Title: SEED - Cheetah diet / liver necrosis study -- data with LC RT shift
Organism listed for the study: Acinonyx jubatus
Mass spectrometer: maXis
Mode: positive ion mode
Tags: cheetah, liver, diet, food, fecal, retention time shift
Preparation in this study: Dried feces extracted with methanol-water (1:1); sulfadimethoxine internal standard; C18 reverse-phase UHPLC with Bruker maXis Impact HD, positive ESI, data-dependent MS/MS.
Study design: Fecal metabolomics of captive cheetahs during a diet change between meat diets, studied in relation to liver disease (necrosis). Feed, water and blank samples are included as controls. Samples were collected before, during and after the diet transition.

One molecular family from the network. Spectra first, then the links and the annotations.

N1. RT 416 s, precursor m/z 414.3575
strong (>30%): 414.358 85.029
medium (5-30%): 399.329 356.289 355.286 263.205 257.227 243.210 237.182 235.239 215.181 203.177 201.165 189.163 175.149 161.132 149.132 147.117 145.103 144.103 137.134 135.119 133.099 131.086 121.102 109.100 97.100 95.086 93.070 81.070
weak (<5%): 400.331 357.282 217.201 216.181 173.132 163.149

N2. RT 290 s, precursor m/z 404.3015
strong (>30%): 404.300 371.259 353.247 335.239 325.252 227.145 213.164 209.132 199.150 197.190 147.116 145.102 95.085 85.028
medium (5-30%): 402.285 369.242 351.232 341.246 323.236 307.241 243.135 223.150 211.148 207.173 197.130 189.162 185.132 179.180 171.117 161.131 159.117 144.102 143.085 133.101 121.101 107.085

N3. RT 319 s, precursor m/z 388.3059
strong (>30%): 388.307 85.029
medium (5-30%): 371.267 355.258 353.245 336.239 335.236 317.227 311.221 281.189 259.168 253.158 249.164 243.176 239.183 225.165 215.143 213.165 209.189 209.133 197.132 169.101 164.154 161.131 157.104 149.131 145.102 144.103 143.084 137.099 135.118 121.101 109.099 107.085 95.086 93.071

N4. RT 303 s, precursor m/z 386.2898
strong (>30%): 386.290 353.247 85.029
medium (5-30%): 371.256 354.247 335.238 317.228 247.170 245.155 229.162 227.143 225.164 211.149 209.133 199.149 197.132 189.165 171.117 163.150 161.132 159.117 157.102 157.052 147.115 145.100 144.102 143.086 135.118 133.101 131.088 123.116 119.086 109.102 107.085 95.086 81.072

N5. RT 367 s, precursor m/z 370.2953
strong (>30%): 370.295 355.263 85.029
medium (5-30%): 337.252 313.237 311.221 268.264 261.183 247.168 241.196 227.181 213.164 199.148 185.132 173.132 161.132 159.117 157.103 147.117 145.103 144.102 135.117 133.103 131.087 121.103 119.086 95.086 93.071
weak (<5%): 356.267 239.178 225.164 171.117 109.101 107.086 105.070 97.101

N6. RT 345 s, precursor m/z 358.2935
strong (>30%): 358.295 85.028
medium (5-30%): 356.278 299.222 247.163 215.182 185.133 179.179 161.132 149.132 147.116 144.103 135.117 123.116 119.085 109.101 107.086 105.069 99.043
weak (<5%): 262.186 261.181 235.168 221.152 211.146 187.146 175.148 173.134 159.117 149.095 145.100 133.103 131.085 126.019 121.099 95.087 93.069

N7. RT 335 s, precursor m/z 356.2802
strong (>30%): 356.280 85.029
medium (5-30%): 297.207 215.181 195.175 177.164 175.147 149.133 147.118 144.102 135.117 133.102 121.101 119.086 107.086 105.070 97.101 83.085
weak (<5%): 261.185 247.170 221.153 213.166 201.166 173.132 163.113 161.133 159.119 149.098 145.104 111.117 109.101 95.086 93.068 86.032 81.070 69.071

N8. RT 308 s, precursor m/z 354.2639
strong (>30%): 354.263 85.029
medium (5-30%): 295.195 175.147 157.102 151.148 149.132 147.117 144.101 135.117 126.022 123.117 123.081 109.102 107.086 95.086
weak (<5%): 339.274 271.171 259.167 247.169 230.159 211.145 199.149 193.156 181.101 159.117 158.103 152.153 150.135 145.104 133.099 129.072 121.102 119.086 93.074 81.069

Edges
N1 vs N7: delta m/z 58.077, +C4H10
N1 vs N6: delta m/z 56.064, +C4H8
N1 vs N5: delta m/z 44.062, +C3H8
N7 vs N8: delta m/z 2.016, +H2
N4 vs N5: delta m/z 15.995, +O
N2 vs N4: delta m/z 18.012, +H2O
N3 vs N4: delta m/z 2.016, +H2

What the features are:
N1: Lipid: CAR 17:0 (C24H47NO4, [M+H]+).
N7: Peaks explained: 297.207 C17H29O4+, 144.102 C7H14NO2+, 97.101 C7H13+, 85.029 C4H5O2+. Level 3: CAR 13:1 | C20H37NO4 | [M+H]+. The chain is known only by its carbons and double bonds.
N6: CAR 13:0, C20H39NO4, [M+H]+; acylcarnitine by its class-specific fragments. The spectrum gives chain length, not branching or attachment site.
N5: CAR 14:1, C21H39NO4, [M+H]+; acylcarnitine by its class-specific fragments. The chain is known only by its carbons and double bonds.
N8: Main product ions: 151.148 C11H19+, 109.102 C8H13+, 95.086 C7H11+, 85.029 C4H5O2+. Ion formula C20H36NO4+; adduct and structure open. Confidence 1.00.
N4: [M+H]+ of CAR 14:1;O, C21H39NO5 (rule-based lipid annotation). The places of the oxygens and of any double bond are not determined.
N2: acylcarnitine; CAR 14:0;O2; C21H41NO6; [M+H]+. The places of the oxygens and of any double bond are not determined.
N3: Lipid: CAR 14:0;O (C21H41NO5, [M+H]+). Only the carbons, unsaturation and extra oxygens of the chain are known.
